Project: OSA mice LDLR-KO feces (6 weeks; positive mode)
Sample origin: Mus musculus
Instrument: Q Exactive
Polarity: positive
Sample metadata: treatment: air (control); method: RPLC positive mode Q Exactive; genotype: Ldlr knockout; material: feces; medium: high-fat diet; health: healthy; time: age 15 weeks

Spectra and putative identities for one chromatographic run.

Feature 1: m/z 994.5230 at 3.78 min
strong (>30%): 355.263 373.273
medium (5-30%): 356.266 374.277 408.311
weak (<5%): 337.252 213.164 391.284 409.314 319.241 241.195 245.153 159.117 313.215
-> The ion is C48H84NO16S2+. This ion alone may not settle the call. Estimated probability 0.94.

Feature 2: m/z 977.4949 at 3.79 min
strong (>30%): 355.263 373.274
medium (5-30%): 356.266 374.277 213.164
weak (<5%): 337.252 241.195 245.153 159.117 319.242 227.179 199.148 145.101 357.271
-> Fragments: 373.274 C24H37O3+, 355.263 C24H35O2+. The ion is C48H81O16S2+. Class: Steroids and steroid derivatives. Estimated probability 1.00.
Possible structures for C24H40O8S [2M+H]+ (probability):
Cholic acid 3-sulfate, CC(CCC(=O)O)C1CCC2C3C(O)CC4CC(OS(=O)(=O)O)CCC4(C)C3CC(O)C12C, p=13%
none of these, p=87%

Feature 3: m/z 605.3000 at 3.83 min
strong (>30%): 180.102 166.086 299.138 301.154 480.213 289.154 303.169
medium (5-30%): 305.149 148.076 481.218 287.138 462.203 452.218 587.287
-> Peaks explained: 480.213 C26H30N3O6+, 301.154 C17H21N2O3+, 299.138 C17H19N2O3+, 289.154 C16H21N2O3+, 180.102 C10H14NO2+, 166.086 C9H12NO2+. Likely formula C33H40N4O7 ([M+H]+, ion C33H41N4O7+). Class: Tetrapyrroles and derivatives. Estimated probability 0.94.

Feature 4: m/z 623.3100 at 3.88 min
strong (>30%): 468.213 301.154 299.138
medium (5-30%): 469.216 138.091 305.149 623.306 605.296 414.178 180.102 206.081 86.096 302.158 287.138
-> Fragments: 605.296 C33H41N4O7+, 468.213 C25H30N3O6+, 305.149 C16H21N2O4+, 301.154 C17H21N2O3+, 299.138 C17H19N2O3+, 138.091 C8H12NO+. Likely formula C33H42N4O8 ([M+H]+, ion C33H43N4O8+). Class: Tetrapyrroles and derivatives. Estimated probability 0.96.

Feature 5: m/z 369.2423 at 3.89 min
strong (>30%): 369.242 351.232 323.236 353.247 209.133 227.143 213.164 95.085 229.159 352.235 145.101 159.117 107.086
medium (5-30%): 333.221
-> Main product ions: 351.232 C24H31O2+, 323.236 C23H31O+, 209.133 C16H17+. Level 3: related to the [M+H-2H2O]+ ion of 3-alpha-7-beta-12-keto, CC(CCC(=O)O)C1CCC2C3C(O)CC4CC(O)CCC4(C)C3CC(=O)C12C, with -H2 (-2.0157 Da). That gives C24H33O3+. The formula is firmer than the structure.

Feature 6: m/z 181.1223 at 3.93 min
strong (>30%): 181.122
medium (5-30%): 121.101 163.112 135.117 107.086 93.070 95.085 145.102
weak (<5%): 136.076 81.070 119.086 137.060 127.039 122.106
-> The ion is C11H17O2+. Class: Benzofurans. Estimated probability 1.00.

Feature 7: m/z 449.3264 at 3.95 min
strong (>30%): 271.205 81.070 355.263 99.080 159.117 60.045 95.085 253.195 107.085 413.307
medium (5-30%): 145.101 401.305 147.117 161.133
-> Main product ions: 271.205 C19H27O+, 81.070 C6H9+. The ion is C27H45O5+. Class: Steroids and steroid derivatives. Estimated probability 0.98.
Possible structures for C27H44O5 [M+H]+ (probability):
CC1CCC2(OC1)OC1CC3C4CC(O)C5CC(O)CCC5(C)C4CCC3(C)C1C2(C)O, p=14%
none of these, p=86%

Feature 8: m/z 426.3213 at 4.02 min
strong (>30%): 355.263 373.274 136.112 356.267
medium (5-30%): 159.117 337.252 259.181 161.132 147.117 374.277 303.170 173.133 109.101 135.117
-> Peaks explained: 373.274 C24H37O3+, 355.263 C24H35O2+. The ion is C24H44NO5+. Class: Steroids and steroid derivatives. Estimated probability 1.00.

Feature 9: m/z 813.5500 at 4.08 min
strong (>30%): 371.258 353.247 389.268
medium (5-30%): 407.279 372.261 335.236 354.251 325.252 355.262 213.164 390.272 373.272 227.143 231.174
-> Fragment formulas: 389.268 C24H37O4+, 371.258 C24H35O3+, 353.247 C24H33O2+. The ion is C48H77O10+. Class: Steroids and steroid derivatives. Estimated probability 1.00.

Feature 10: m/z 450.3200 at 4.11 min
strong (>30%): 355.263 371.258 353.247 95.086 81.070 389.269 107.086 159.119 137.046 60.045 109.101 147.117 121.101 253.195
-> Fragment formulas: 371.258 C24H35O3+, 355.263 C24H35O2+, 353.247 C24H33O2+. The ion is C26H44NO5+. Estimated probability 0.97.

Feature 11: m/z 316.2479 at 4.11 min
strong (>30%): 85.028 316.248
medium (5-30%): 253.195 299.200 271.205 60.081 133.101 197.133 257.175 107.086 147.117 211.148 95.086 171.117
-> Level 3: CAR 10:0 | C17H33NO4 | [M+H]+.

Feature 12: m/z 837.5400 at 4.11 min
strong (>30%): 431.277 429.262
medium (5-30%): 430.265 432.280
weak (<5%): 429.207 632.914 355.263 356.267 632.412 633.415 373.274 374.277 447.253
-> No confident match or formula.

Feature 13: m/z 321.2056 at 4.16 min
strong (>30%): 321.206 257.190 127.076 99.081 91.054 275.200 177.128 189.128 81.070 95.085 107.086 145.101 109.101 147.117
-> Peaks explained: 257.190 C18H25O+, 127.076 C7H11O2+, 99.081 C6H11O+, 91.054 C7H7+. Likely formula C19H28O4 ([M+H]+, ion C19H29O4+). Estimated probability 0.70.

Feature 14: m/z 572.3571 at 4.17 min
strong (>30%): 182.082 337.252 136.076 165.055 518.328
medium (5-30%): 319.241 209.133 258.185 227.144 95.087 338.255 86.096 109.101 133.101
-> Fragment formulas: 337.252 C24H33O+, 182.082 C9H12NO3+. Likely formula C33H49NO7 ([M+H]+, ion C33H50NO7+). Class: Steroids and steroid derivatives. Estimated probability 0.94.

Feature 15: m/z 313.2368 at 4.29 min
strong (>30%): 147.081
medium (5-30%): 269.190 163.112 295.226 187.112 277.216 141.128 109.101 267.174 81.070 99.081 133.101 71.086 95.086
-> Fragments: 295.226 C18H31O3+, 163.112 C11H15O+, 147.081 C10H11O+. The ion is C18H33O4+. Estimated probability 1.00.

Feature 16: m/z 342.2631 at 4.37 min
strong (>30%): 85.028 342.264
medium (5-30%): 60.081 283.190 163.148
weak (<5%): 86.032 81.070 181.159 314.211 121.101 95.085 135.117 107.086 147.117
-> acylcarnitine; CAR 12:1; C19H35NO4; [M+H]+.

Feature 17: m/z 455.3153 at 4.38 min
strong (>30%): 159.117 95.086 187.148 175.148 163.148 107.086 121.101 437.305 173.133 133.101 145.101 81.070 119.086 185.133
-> Fragment formulas: 159.117 C12H15+, 95.086 C7H11+. Level 3: related to the [M+H-H2O]+ ion of Asiatic Acid, CC1CCC2(C(=O)O)CCC3(C)C(=CCC4C5(C)CC(O)C(O)C(C)(CO)C5CCC43C)C2C1C, with -CH4 (-16.0313 Da). That gives C29H43O4+. The link is tentative.

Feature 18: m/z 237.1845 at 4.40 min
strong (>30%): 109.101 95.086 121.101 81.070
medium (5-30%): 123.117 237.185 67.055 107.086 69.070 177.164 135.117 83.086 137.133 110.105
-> Peaks explained: 121.101 C9H13+, 109.101 C8H13+, 95.086 C7H11+. Likely formula C15H24O2 ([M+H]+, ion C15H25O2+). Estimated probability 0.86.

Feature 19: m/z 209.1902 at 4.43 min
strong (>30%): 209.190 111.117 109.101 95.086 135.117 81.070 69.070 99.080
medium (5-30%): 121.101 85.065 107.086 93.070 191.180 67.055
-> Fragment formulas: 135.117 C10H15+, 111.117 C8H15+, 109.101 C8H13+, 95.086 C7H11+. The ion is C14H25O+. Class: Fatty Acyls. Estimated probability 1.00.

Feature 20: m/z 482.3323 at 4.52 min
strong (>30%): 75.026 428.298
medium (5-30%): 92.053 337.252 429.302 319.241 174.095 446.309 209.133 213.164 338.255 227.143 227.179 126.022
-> Main product ions: 428.298 C27H42NOS+, 75.026 C3H7S+. Likely formula C27H47NO4S ([M+H]+, ion C27H48NO4S+). Class: Steroids and steroid derivatives. Estimated probability 0.96.
Possible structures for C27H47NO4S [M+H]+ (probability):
CSCCNC(=O)CCC(C)C1CCC2C3C(O)CC4CC(O)CCC4(C)C3CC(O)C12C, p=45%
CSCCNC(=O)CCC(C)C1CCC2C3C(O)C(O)C4CC(O)CCC4(C)C3CCC12C, p=14%
CSCCNC(=O)CCC(C)C1C(O)CC2C3C(O)CC4CC(O)CCC4(C)C3CCC21C (in silico), p=3%
none of these, p=38%

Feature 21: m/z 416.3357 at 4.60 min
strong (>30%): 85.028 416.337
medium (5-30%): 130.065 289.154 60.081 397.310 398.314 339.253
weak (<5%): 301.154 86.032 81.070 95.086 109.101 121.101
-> Fragment formulas: 339.253 C20H35O4+, 130.065 C9H8N+, 85.028 C4H5O2+, 60.081 C3H10N+. Level 3: CAR 16:0;O | C23H45NO5 | [M+H]+.

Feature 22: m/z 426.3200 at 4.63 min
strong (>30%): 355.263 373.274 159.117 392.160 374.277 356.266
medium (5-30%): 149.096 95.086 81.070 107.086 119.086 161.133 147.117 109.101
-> Fragments: 373.274 C24H37O3+, 355.263 C24H35O2+, 159.117 C12H15+, 149.096 C10H13O+. The ion is C24H44NO5+. Class: Steroids and steroid derivatives. Estimated probability 1.00.

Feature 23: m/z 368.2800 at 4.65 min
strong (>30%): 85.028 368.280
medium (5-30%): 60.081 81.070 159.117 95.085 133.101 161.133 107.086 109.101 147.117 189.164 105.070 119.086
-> Assigned ions: 85.028 C4H5O2+, 81.070 C6H9+, 60.081 C3H10N+. The ion is C21H38NO4+. Class: Fatty Acyls. Estimated probability 1.00.

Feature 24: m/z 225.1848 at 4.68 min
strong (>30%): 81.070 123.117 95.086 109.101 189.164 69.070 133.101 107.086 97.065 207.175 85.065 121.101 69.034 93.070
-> Main product ions: 123.117 C9H15+, 109.101 C8H13+, 95.086 C7H11+, 81.070 C6H9+. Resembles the [M+H-H2O]+ spectrum of 12-Hydroxy lauric acid (O=C(O)CCCCCCCCCCCO, m/z 199.1693); the precursor differs by +C2H2. That gives C14H25O2+. Likely change: C2H2 more (two carbons and a double bond). The scaffold is a hypothesis.

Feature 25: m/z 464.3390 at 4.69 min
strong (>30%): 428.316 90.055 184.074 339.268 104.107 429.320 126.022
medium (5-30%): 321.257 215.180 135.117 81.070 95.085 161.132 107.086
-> [M+H]+ of Alanine conjugated chenodeoxycholic acid (C27H45NO5); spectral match. CC(NC(=O)CCC(C)C1CCC2C3C(O)CC4CC(O)CCC4(C)C3CCC12C)C(=O)O

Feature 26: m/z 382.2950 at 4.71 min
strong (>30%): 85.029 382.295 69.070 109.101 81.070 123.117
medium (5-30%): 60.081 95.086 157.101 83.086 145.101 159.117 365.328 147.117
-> Main product ions: 85.029 C4H5O2+, 69.070 C5H9+. The ion is C22H40NO4+. Estimated probability 1.00.

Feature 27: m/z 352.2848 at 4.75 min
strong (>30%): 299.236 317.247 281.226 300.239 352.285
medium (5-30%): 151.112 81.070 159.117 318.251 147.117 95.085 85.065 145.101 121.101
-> Main product ions: 317.247 C21H33O2+, 299.236 C21H31O+, 281.226 C21H29+, 159.117 C12H15+, 151.112 C10H15O+, 81.070 C6H9+. The ion is C21H38NO3+. Class: Steroids and steroid derivatives. Estimated probability 1.00.

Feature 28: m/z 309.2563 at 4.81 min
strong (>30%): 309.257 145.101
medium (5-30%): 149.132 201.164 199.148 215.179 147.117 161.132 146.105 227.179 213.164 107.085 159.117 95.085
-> The ion is C23H33+. Possibly formed in the source. Estimated probability 0.91.

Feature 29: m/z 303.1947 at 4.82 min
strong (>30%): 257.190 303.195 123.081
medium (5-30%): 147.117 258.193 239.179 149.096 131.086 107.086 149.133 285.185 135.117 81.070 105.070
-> Peaks explained: 257.190 C18H25O+, 239.179 C18H23+, 149.096 C10H13O+, 147.117 C11H15+, 131.086 C10H11+, 107.086 C8H11+. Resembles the [M+H-H2O]+ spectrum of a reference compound (C=C1CCC2C(C)(C(=O)O)CCCC2(C)C1CCC(=CCO)CO, m/z 319.2268); the precursor differs by -CH4. That gives C19H27O3+. The link is tentative.

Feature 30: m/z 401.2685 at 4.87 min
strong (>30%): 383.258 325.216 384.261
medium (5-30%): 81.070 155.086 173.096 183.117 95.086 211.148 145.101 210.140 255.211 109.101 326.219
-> Assigned ions: 383.258 C25H35O3+, 325.216 C22H29O2+, 155.086 C12H11+, 81.070 C6H9+. The ion is C25H37O4+. Estimated probability 0.99.
Possible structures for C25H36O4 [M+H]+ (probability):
Neocyclocitrinol C, CC(=CC(O)C(C)O)C1CCC2C3=CC(=O)C4CC(=CCC(O)C4)C3CCC12C, p=10%
Cyclocitrinol, CC(O)C=CC(C)(O)C1CCC2C3=CC(=O)C4CC(=CCC(O)C4)C3CCC21C, p=9%
Isocyclocitrinol B, CC=CC(O)C(C)(O)C1CCC2C3=CC(=O)C4CC(=CCC(O)C4)C3CCC21C, p=5%
none of these, p=76%

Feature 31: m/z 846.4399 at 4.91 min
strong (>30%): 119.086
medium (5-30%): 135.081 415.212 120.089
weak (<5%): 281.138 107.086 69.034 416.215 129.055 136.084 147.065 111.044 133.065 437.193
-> Unknown.

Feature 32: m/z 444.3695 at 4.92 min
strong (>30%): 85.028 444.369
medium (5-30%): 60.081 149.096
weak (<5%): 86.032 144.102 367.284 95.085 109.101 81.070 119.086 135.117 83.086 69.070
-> Peaks explained: 149.096 C10H13O+, 85.028 C4H5O2+, 60.081 C3H10N+. Level 3: CAR 18:0;O | C25H49NO5 | [M+H]+.

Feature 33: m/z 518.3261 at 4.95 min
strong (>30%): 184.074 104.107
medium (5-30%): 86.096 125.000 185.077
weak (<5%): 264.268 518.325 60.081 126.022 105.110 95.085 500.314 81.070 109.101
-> Fragments: 264.268 C18H34N+, 184.074 C5H15NO4P+, 125.000 C2H6O4P+, 104.107 C5H14NO+, 86.096 C5H12N+. Level 3: LPC 18:3 | C26H48NO7P | [M+H]+. The chain is known only by its carbons and double bonds.
